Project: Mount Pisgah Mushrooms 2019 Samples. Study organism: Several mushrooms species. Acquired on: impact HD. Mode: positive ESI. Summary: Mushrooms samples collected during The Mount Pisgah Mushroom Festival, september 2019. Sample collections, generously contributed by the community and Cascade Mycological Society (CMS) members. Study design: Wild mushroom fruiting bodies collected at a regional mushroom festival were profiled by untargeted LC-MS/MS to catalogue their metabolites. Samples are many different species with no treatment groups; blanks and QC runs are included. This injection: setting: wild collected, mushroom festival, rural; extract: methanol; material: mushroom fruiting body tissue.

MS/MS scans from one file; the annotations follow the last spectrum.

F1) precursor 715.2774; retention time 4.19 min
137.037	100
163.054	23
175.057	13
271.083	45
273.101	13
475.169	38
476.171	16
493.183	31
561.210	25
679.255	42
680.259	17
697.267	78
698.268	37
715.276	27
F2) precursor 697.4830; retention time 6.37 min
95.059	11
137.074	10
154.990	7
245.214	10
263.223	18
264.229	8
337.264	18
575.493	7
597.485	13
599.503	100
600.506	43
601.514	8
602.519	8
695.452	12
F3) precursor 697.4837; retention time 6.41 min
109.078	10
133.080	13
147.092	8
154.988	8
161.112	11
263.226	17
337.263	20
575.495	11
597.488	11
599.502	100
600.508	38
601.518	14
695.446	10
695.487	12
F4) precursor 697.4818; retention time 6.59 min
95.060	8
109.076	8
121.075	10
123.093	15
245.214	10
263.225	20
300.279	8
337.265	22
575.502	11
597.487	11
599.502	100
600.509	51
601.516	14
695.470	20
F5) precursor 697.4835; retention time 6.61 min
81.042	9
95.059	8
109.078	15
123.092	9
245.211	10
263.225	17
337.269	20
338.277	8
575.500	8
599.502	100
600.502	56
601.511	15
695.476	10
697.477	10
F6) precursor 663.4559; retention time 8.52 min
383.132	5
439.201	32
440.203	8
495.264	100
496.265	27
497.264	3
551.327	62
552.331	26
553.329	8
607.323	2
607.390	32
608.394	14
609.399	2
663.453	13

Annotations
F1 (715.2774): Best formula C34H35FN10O7 as [M+H]+; not identified further.
Peak formulas, by exact mass: 715.276 C34H36FN10O7+ (precursor); 697.267 C34H34FN10O6+ (loss of H2O); 679.255 C34H32FN10O5+ (loss of 2 H2O); 137.037 C6H4FN3+•
F2 (697.4830): Likely formula C39H69O8P ([M+H]+, ion C39H70O8P+). Likely class: Glycerophospholipids.
Peak formulas, by exact mass: 599.503 C39H67O4+ (loss of H3PO4); 597.485 C39H65O4+ (loss of H5O4P); 263.223 C14H31O4+; 154.990 C6H4O3P+
F3 (697.4837): Likely formula C39H69O8P ([M+H]+, ion C39H70O8P+). Likely class: Glycerophospholipids. Confidence 0.91.
Peak formulas, by exact mass: 601.518 C39H69O4+ (loss of HO4P); 600.508 C39H68O4+•; 599.502 C39H67O4+ (loss of H3PO4); 597.488 C39H65O4+ (loss of H5O4P)
F4 (697.4818): Likely formula C39H69O8P ([M+H]+, ion C39H70O8P+). Likely class: Glycerophospholipids.
Peak formulas, by exact mass: 601.516 C39H69O4+ (loss of HO4P); 600.509 C39H68O4+•; 599.502 C39H67O4+ (loss of H3PO4); 597.487 C39H65O4+ (loss of H5O4P); 575.502 C37H67O4+ (loss of C2H3O4P)
F5 (697.4835): Likely formula C39H69O8P ([M+H]+, ion C39H70O8P+). Likely class: Glycerophospholipids.
Peak formulas, by exact mass: 697.477 C39H70O8P+ (precursor); 599.502 C39H67O4+ (loss of H3PO4); 245.211 C14H29O3+
F6 (663.4559): [M+H]+, C42H63O4P, CC(C)(C)c1ccc(OP(=O)(Oc2ccc(C(C)(C)C)cc2C(C)(C)C)Oc2ccc(C(C)(C)C)cc2C(C)(C)C)c(C(C)(C)C)c1, Tris(2,4-di-tert-butylphenyl)phosphate [level 2]. (Organic acids and derivatives / Organic phosphoric acids and derivatives).
Peak formulas, by exact mass: 663.453 C42H64O4P+ (precursor); 607.390 C38H56O4P+ (loss of C4H8); 551.327 C34H48O4P+ (loss of C8H16); 495.264 C30H40O4P+ (loss of C12H24)
